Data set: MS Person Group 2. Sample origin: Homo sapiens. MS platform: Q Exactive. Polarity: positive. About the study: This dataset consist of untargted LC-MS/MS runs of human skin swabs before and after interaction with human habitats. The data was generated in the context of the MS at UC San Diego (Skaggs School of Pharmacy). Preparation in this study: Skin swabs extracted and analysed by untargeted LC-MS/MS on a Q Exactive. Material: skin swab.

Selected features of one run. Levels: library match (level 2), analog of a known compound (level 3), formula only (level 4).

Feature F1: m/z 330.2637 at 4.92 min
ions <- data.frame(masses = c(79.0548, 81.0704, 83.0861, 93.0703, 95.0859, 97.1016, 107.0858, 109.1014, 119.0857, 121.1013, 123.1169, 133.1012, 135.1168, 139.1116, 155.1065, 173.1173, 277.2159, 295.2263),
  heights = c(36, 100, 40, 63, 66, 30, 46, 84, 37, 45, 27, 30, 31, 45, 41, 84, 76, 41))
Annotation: Ion C18H36NO4+, likely [M+NH4]+ of C18H32O4; structure open.
Peak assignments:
  295.2263 C18H31O3+ loss of H2O + NH3
  277.2159 C18H29O2+ loss of 2 H2O + NH3
  173.1173 C9H17O3+
  155.1065 C9H15O2+
  139.1116 C9H15O+
  135.1168 C10H15+
  133.1012 C10H13+
  123.1169 C9H15+
  119.0857 C9H11+
  109.1014 C8H13+
  107.0858 C8H11+
  97.1016 C7H13+
  95.0859 C7H11+
  93.0703 C7H9+
  83.0861 C6H11+
  81.0704 C6H9+
  79.0548 C6H7+

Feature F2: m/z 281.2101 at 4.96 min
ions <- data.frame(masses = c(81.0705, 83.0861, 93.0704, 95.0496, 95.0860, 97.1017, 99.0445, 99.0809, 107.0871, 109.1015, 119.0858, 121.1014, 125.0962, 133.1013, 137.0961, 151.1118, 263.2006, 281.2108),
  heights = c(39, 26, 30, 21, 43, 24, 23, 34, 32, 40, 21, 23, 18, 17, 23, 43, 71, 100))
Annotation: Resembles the [M+H]+ spectrum of 8-[3-oxo-2-[(E)-pent-2-enyl]cyclopenten-1-yl]octanoic acid (CCC=CCC1=C(CCCCCCCC(=O)O)CCC1=O, m/z 293.2111); the precursor differs by -C. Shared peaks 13, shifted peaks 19. That gives C17H28O3 ([M+H]+). The link is tentative.
Peak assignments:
  281.2108 C17H29O3+ precursor
  263.2006 C17H27O2+ loss of H2O
  151.1118 C10H15O+
  137.0961 C9H13O+
  133.1013 C10H13+
  119.0858 C9H11+
  109.1015 C8H13+
  97.1017 C7H13+
  95.0860 C7H11+
  95.0496 C6H7O+
  93.0704 C7H9+
  83.0861 C6H11+
  81.0705 C6H9+

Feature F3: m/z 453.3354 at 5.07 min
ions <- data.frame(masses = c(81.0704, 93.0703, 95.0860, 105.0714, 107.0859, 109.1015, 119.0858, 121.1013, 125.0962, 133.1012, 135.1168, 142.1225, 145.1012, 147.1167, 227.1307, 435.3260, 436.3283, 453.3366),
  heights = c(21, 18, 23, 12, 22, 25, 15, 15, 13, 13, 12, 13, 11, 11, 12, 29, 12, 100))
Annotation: Composition C30H45O3+; not identified further.
Peak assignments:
  453.3366 C30H45O3+ precursor
  435.3260 C30H43O2+ loss of H2O
  147.1167 C11H15+
  145.1012 C11H13+
  135.1168 C10H15+
  133.1012 C10H13+
  119.0858 C9H11+
  109.1015 C8H13+
  107.0859 C8H11+
  95.0860 C7H11+
  93.0703 C7H9+
  81.0704 C6H9+

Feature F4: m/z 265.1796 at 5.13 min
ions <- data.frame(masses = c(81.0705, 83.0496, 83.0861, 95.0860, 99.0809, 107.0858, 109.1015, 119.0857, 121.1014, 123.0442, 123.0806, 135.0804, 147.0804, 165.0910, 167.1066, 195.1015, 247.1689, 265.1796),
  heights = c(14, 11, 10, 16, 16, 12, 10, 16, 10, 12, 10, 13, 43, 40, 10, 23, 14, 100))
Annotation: Composition C16H25O3+; not identified further.
Peak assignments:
  265.1796 C16H25O3+ precursor
  247.1689 C16H23O2+ loss of H2O
  195.1015 C11H15O3+ loss of C5H10
  167.1066 C10H15O2+ loss of C6H10O
  165.0910 C10H13O2+
  147.0804 C10H11O+
  123.0442 C7H7O2+
  119.0857 C9H11+
  109.1015 C8H13+
  107.0858 C8H11+
  99.0809 C6H11O+
  95.0860 C7H11+
  83.0861 C6H11+
  83.0496 C5H7O+
  81.0705 C6H9+

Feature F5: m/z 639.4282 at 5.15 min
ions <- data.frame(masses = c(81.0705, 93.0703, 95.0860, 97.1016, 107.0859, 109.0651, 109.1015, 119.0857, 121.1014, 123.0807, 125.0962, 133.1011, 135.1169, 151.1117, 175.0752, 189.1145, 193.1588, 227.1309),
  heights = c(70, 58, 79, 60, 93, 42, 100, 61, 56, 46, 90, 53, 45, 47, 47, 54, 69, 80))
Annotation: Formula C39H58O7 ([M+H]+), rings plus double bonds: 11. No structure assigned.
Peak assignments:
  193.1588 C13H21O+
  175.0752 C11H11O2+
  151.1117 C10H15O+
  135.1169 C10H15+
  133.1011 C10H13+
  119.0857 C9H11+
  109.1015 C8H13+
  109.0651 C7H9O+
  107.0859 C8H11+
  97.1016 C7H13+
  95.0860 C7H11+
  93.0703 C7H9+
  81.0705 C6H9+

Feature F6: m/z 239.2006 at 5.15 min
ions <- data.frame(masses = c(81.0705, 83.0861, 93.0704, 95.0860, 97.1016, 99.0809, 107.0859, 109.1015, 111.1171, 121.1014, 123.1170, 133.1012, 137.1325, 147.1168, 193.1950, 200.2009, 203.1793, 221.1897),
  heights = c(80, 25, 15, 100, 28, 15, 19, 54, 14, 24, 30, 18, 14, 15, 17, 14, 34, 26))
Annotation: Composition C15H27O2+; not identified further.
Peak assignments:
  221.1897 C15H25O+ loss of H2O
  203.1793 C15H23+ loss of 2 H2O
  193.1950 C14H25+ loss of CH2O2
  137.1325 C10H17+
  123.1170 C9H15+
  111.1171 C8H15+
  109.1015 C8H13+
  107.0859 C8H11+
  99.0809 C6H11O+
  97.1016 C7H13+
  95.0860 C7H11+
  93.0704 C7H9+
  83.0861 C6H11+
  81.0705 C6H9+

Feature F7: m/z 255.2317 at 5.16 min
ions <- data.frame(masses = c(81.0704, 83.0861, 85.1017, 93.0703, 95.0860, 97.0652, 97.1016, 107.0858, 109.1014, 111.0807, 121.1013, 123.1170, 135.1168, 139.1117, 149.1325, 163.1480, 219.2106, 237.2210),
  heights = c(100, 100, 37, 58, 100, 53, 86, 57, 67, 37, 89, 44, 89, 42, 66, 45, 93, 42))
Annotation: Composition C16H31O2+; not identified further. Likely class: Fatty Acyls.
Peak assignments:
  237.2210 C16H29O+ loss of H2O
  219.2106 C16H27+ loss of 2 H2O
  139.1117 C9H15O+
  135.1168 C10H15+
  123.1170 C9H15+
  111.0807 C7H11O+
  109.1014 C8H13+
  107.0858 C8H11+
  97.1016 C7H13+
  97.0652 C6H9O+
  95.0860 C7H11+
  93.0703 C7H9+
  85.1017 C6H13+
  83.0861 C6H11+
  81.0704 C6H9+

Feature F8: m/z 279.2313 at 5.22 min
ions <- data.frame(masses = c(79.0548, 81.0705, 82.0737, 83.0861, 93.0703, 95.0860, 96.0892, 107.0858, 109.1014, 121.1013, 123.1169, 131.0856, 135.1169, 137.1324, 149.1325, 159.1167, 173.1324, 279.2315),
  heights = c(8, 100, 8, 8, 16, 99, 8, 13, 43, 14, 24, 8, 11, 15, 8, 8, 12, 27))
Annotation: C18H30O2, seen as [M+H]+: FA 18:3. (fatty acid).
Peak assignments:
  279.2315 C18H31O2+ precursor
  149.1325 C11H17+
  137.1324 C10H17+
  135.1169 C10H15+
  131.0856 C10H11+
  123.1169 C9H15+
  109.1014 C8H13+
  107.0858 C8H11+
  95.0860 C7H11+
  93.0703 C7H9+
  83.0861 C6H11+
  81.0705 C6H9+
  79.0548 C6H7+

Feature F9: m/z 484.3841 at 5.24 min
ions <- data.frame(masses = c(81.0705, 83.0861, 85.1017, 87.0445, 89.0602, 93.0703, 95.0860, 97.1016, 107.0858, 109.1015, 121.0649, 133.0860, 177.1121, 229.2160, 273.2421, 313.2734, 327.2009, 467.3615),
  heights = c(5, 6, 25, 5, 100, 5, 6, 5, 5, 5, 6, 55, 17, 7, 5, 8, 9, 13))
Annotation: Ion C24H54NO8+, likely [M+NH4]+ of C24H50O8; structure open. Likely class: Organooxygen compounds.
Peak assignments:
  327.2009 C14H31O8+
  229.2160 C14H29O2+
  177.1121 C8H17O4+
  133.0860 C6H13O3+
  121.0649 C8H9O+
  109.1015 C8H13+
  107.0858 C8H11+
  97.1016 C7H13+
  95.0860 C7H11+
  93.0703 C7H9+
  89.0602 C4H9O2+
  87.0445 C4H7O2+
  85.1017 C6H13+
  83.0861 C6H11+
  81.0705 C6H9+
Structure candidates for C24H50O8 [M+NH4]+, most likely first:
  CCCCCCCCCCOCCOCCOCCOCCOCCOCCOCCO, p=50%
  something else, p=50%

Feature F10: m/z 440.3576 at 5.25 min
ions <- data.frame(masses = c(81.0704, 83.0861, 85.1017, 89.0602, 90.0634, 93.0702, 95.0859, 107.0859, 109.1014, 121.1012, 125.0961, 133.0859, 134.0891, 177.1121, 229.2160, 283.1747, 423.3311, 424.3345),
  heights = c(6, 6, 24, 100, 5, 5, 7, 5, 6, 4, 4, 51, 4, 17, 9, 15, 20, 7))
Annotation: Ion C22H50NO7+, likely [M+NH4]+ of C22H46O7; structure open. Likely class: Organooxygen compounds.
Peak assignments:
  423.3311 C22H47O7+ loss of NH3
  283.1747 C12H27O7+
  229.2160 C14H29O2+
  177.1121 C8H17O4+
  133.0859 C6H13O3+
  109.1014 C8H13+
  107.0859 C8H11+
  95.0859 C7H11+
  93.0702 C7H9+
  89.0602 C4H9O2+
  85.1017 C6H13+
  83.0861 C6H11+
  81.0704 C6H9+
Structure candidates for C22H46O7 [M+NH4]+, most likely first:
  CCCCCCCCCCOCCOCCOCCOCCOCCOCCO, p=45%
  CC(C)CCCCCCCOCCOCCOCCOCCOCCOCCO, p=6%
  something else, p=49%

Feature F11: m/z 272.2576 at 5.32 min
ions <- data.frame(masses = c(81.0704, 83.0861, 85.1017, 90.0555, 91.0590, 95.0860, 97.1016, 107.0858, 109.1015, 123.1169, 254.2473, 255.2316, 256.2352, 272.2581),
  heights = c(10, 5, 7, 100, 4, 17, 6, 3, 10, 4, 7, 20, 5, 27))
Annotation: Composition C16H34NO2+; not identified further.
Peak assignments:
  272.2581 C16H34NO2+ precursor
  255.2316 C16H31O2+ loss of NH3
  254.2473 C16H32NO+ loss of H2O
  109.1015 C8H13+
  97.1016 C7H13+
  95.0860 C7H11+
  90.0555 C3H8NO2+
  85.1017 C6H13+
  83.0861 C6H11+
  81.0704 C6H9+

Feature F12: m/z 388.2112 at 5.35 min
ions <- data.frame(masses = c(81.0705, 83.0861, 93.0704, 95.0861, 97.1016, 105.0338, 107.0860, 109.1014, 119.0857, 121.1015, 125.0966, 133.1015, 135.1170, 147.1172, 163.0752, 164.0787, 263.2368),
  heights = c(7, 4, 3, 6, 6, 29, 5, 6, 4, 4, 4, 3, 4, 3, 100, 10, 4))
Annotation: Composition C22H30NO5+; not identified further.
Peak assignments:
  163.0752 C10H11O2+
  119.0857 C9H11+
  109.1014 C8H13+
  107.0860 C8H11+
  105.0338 C7H5O+
  97.1016 C7H13+
  95.0861 C7H11+
  81.0705 C6H9+

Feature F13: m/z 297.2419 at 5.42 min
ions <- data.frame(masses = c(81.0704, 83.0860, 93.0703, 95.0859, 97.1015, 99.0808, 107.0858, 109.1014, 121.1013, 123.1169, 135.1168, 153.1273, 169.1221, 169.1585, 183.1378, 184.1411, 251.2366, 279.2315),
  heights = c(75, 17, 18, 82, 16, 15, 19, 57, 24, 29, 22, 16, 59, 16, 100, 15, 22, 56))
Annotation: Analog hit: FA 18:2 | [M+H-H2O]+ | delta +34.0055 | +H2O2. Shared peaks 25, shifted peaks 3. That gives C18H33O3+. Treat the relationship as a lead only.
Peak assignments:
  279.2315 C18H31O2+ loss of H2O
  183.1378 C11H19O2+
  169.1221 C10H17O2+
  135.1168 C10H15+
  123.1169 C9H15+
  109.1014 C8H13+
  107.0858 C8H11+
  99.0808 C6H11O+
  97.1015 C7H13+
  95.0859 C7H11+
  93.0703 C7H9+
  83.0860 C6H11+
  81.0704 C6H9+

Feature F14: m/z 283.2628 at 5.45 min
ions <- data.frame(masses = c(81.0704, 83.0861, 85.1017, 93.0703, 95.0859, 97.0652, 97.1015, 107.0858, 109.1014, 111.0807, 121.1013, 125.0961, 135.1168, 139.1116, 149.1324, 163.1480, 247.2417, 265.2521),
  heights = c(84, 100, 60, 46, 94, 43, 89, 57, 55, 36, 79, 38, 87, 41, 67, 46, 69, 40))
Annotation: Composition C18H35O2+; not identified further.
Peak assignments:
  265.2521 C18H33O+ loss of H2O
  247.2417 C18H31+ loss of 2 H2O
  149.1324 C11H17+
  139.1116 C9H15O+
  135.1168 C10H15+
  111.0807 C7H11O+
  109.1014 C8H13+
  107.0858 C8H11+
  97.1015 C7H13+
  97.0652 C6H9O+
  95.0859 C7H11+
  93.0703 C7H9+
  85.1017 C6H13+
  83.0861 C6H11+
  81.0704 C6H9+

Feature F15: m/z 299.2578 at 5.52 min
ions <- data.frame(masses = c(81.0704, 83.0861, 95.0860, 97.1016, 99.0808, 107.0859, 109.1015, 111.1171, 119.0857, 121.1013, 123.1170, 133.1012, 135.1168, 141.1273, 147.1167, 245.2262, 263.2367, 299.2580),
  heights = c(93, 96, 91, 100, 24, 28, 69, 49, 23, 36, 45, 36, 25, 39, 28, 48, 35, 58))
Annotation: Composition C18H35O3+; not identified further.
Peak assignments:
  299.2580 C18H35O3+ precursor
  263.2367 C18H31O+ loss of 2 H2O
  245.2262 C18H29+ loss of 3 H2O
  147.1167 C11H15+
  141.1273 C9H17O+
  135.1168 C10H15+
  133.1012 C10H13+
  123.1170 C9H15+
  119.0857 C9H11+
  111.1171 C8H15+
  109.1015 C8H13+
  107.0859 C8H11+
  99.0808 C6H11O+
  97.1016 C7H13+
  95.0860 C7H11+
  83.0861 C6H11+
  81.0704 C6H9+

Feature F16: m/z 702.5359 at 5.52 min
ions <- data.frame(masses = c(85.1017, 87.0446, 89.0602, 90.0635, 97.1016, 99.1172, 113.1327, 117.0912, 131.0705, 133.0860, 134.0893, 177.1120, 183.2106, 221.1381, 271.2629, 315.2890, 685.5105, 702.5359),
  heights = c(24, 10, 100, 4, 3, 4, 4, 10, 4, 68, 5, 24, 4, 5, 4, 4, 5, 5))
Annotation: Ion C35H76NO12+, likely [M+NH4]+ of C35H72O12; structure open. Likely class: Organooxygen compounds.
Peak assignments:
  702.5359 C35H76NO12+ precursor
  685.5105 C35H73O12+ loss of NH3
  315.2890 C19H39O3+
  221.1381 C10H21O5+
  183.2106 C13H27+
  177.1120 C8H17O4+
  133.0860 C6H13O3+
  117.0912 C6H13O2+
  99.1172 C7H15+
  89.0602 C4H9O2+
  87.0446 C4H7O2+
  85.1017 C6H13+
Structure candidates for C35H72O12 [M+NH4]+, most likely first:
  CCCCCCCCCCCCCOCCOCCOCCOCCOCCOCCOCCOCCOCCOCCOCCO, p=30%
  CC(C)CCCCCCCCCCOCCOCCOCCOCCOCCOCCOCCOCCOCCOCCOCCO, p=8%
  something else, p=62%

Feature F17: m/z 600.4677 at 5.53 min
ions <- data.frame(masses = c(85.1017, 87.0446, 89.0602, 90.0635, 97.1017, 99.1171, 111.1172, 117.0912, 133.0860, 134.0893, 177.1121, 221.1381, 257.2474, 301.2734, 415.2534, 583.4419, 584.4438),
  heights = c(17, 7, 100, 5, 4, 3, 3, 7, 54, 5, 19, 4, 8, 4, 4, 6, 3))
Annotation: Ion C30H66NO10+, likely [M+NH4]+ of C30H62O10; structure open. Likely class: Organooxygen compounds.
Peak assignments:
  583.4419 C30H63O10+ loss of NH3
  301.2734 C18H37O3+
  257.2474 C16H33O2+
  177.1121 C8H17O4+
  133.0860 C6H13O3+
  117.0912 C6H13O2+
  97.1017 C7H13+
  89.0602 C4H9O2+
  87.0446 C4H7O2+
  85.1017 C6H13+
Structure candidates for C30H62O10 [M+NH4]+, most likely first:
  CCCCCCCCCCOCC(C)OCC(C)OCCOCCOCCOCCOCCOCCOCCO, p=51%
  Polidocanol, CCCCCCCCCCCCOCCOCCOCCOCCOCCOCCOCCOCCOCCO, p=3%
  something else, p=46%

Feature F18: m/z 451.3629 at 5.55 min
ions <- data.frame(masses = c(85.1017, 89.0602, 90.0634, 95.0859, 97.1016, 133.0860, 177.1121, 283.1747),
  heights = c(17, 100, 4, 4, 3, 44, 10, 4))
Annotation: Composition C24H51O7+; not identified further. Likely class: Organooxygen compounds.
Peak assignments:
  85.1017 C6H13+

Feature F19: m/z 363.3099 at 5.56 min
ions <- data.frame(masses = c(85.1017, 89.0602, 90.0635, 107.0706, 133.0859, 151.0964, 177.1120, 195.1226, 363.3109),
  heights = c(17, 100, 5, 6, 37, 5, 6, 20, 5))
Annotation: Composition C20H43O5+; not identified further. Likely class: Organooxygen compounds.
Peak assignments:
  363.3109 C20H43O5+ precursor
  195.1226 C8H19O5+
  151.0964 C6H15O4+
  107.0706 C4H11O3+
  85.1017 C6H13+

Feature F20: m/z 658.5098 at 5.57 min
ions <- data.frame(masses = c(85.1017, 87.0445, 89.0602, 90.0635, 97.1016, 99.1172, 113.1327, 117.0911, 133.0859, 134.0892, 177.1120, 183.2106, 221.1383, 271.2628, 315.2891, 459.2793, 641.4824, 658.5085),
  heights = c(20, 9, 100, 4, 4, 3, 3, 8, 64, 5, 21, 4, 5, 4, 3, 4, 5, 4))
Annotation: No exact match. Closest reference: Polidocanol, CCCCCCCCCCCCOCCOCCOCCOCCOCCOCCOCCOCCOCCO ([M+NH4]+ 600.4681), shifted by +58.0419 (+C3H6O). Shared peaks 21, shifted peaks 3. Likely C33H68O11, observed as [M+NH4]+. Treat the relationship as a lead only.
Peak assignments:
  658.5085 C33H72NO11+ precursor
  641.4824 C33H69O11+ loss of NH3
  315.2891 C19H39O3+
  271.2628 C17H35O2+
  221.1383 C10H21O5+
  177.1120 C8H17O4+
  133.0859 C6H13O3+
  117.0911 C6H13O2+
  113.1327 C8H17+
  99.1172 C7H15+
  97.1016 C7H13+
  89.0602 C4H9O2+
  87.0445 C4H7O2+
  85.1017 C6H13+

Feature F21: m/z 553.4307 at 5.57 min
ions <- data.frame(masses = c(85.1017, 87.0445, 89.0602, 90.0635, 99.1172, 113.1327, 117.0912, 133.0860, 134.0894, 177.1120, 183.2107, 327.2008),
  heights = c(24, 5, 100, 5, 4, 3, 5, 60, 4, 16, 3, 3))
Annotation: Ion C29H61O9+, likely [M+H]+ of C29H60O9; structure open. Likely class: Organooxygen compounds.
Peak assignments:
  177.1120 C8H17O4+
  133.0860 C6H13O3+
  117.0912 C6H13O2+
  89.0602 C4H9O2+
  87.0445 C4H7O2+
  85.1017 C6H13+
Structure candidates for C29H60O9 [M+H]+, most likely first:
  CCCCCCCCCCCCCOCCOCCOCCOCCOCCOCCOCCOCCO, p=36%
  CC(C)CCCCCCCCCCOCCOCCOCCOCCOCCOCCOCCOCCO, p=5%
  something else, p=59%

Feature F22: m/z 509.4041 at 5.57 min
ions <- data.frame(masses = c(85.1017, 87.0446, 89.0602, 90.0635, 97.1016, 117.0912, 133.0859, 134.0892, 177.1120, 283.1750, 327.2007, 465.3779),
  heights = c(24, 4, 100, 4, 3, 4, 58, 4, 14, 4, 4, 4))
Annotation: Ion C27H57O8+, likely [M+H]+ of C27H56O8; structure open. Likely class: Organooxygen compounds.
Peak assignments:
  117.0912 C6H13O2+
  87.0446 C4H7O2+
  85.1017 C6H13+
Structure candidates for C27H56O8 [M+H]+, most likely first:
  CCCCCCCCCCCCCOCCOCCOCCOCCOCCOCCOCCO, p=13%
  CC(C)CCCCCCCCCCOCCOCCOCCOCCOCCOCCOCCO, p=9%
  something else, p=78%

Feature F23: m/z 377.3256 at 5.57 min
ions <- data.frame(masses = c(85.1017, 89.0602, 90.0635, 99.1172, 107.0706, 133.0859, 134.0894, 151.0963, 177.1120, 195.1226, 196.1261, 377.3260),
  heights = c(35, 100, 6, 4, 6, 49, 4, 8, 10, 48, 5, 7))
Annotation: Composition C21H45O5+; not identified further. Likely class: Organooxygen compounds.
Peak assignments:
  377.3260 C21H45O5+ precursor
  195.1226 C8H19O5+
  151.0963 C6H15O4+
  107.0706 C4H11O3+
  85.1017 C6H13+

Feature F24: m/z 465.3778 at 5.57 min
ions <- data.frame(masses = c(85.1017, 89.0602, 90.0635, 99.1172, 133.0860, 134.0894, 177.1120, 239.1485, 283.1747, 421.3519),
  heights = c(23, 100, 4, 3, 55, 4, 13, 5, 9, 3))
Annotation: Ion C25H53O7+, likely [M+H]+ of C25H52O7; structure open. Likely class: Organooxygen compounds.
Peak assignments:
  283.1747 C12H27O7+
  239.1485 C10H23O6+
  85.1017 C6H13+
Structure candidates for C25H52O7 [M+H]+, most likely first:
  CCCCCCCCCCCCCOCCOCCOCCOCCOCCOCCO, p=30%
  CC(C)CCCCCCCCCCOCCOCCOCCOCCOCCOCCO, p=5%
  something else, p=65%

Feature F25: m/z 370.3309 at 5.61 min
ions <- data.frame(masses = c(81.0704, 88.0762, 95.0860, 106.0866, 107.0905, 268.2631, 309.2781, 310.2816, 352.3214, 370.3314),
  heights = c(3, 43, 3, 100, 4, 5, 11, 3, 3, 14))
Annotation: Tentative: FA 18:1 amide of diethanolamine (C22H43NO3, [M+H]+). The chain is known only by its carbons and double bonds. (N-acyl amide).
Peak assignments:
  370.3314 C22H44NO3+ precursor
  352.3214 C22H42NO2+ loss of H2O
  309.2781 C20H37O2+ loss of C2H7NO
  106.0866 C4H12NO2+
  88.0762 C4H10NO+

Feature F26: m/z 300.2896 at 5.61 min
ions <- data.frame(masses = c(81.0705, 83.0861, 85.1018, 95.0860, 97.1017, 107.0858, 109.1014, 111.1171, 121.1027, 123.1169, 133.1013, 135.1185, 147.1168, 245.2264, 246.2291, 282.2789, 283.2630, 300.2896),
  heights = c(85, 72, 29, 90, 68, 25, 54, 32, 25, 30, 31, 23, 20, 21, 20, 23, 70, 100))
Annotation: Composition C18H38NO2+; not identified further.
Peak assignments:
  300.2896 C18H38NO2+ precursor
  283.2630 C18H35O2+ loss of NH3
  282.2789 C18H36NO+ loss of H2O
  147.1168 C11H15+
  133.1013 C10H13+
  123.1169 C9H15+
  111.1171 C8H15+
  109.1014 C8H13+
  107.0858 C8H11+
  97.1017 C7H13+
  95.0860 C7H11+
  85.1018 C6H13+
  83.0861 C6H11+
  81.0705 C6H9+

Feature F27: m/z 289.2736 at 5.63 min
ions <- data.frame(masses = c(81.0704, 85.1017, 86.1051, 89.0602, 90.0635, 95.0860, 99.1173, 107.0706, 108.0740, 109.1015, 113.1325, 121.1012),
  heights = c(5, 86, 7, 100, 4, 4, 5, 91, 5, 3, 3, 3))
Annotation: Ion C17H37O3+, likely [M+H]+ of C17H36O3; structure open.
Peak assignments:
  107.0706 C4H11O3+
  99.1173 C7H15+
  85.1017 C6H13+
  81.0704 C6H9+
Structure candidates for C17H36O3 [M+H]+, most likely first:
  2-(2-tridecoxyethoxy)ethanol, CCCCCCCCCCCCCOCCOCCO, p=10%
  something else, p=90%

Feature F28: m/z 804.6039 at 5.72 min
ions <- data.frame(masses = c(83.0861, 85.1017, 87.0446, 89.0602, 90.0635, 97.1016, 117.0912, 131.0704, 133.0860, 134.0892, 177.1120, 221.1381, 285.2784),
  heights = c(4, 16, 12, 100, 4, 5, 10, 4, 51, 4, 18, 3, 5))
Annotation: Ion C40H86NO14+, likely [M+NH4]+ of C40H82O14; structure open. Likely class: Organooxygen compounds.
Peak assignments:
  285.2784 C18H37O2+
  177.1120 C8H17O4+
  133.0860 C6H13O3+
  117.0912 C6H13O2+
  97.1016 C7H13+
  89.0602 C4H9O2+
  87.0446 C4H7O2+
  85.1017 C6H13+
Structure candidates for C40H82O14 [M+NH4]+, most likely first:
  CCCCCCCCCCCCCCOCCOCCOCCOCCOCCOCCOCCOCCOCCOCCOCCOCCOCCO, p=49%
  something else, p=51%

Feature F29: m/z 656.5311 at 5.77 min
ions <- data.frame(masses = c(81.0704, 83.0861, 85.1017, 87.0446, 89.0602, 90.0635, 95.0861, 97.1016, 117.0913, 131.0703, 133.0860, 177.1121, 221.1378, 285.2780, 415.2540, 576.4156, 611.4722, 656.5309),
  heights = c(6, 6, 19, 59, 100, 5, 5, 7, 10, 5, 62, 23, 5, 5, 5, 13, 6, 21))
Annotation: Ion C34H74NO10+, likely [M+NH4]+ of C34H70O10; structure open. Likely class: Organooxygen compounds.
Peak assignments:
  656.5309 C34H74NO10+ precursor
  611.4722 C32H67O10+ loss of C2H7N
  415.2540 C18H39O10+
  285.2780 C18H37O2+
  131.0703 C6H11O3+
  117.0913 C6H13O2+
  97.1016 C7H13+
  95.0861 C7H11+
  87.0446 C4H7O2+
  85.1017 C6H13+
  83.0861 C6H11+
  81.0704 C6H9+
Structure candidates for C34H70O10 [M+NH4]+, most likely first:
  CCCCCCCCCCCCCCCCOCCOCCOCCOCCOCCOCCOCCOCCOCCO, p=46%
  something else, p=54%
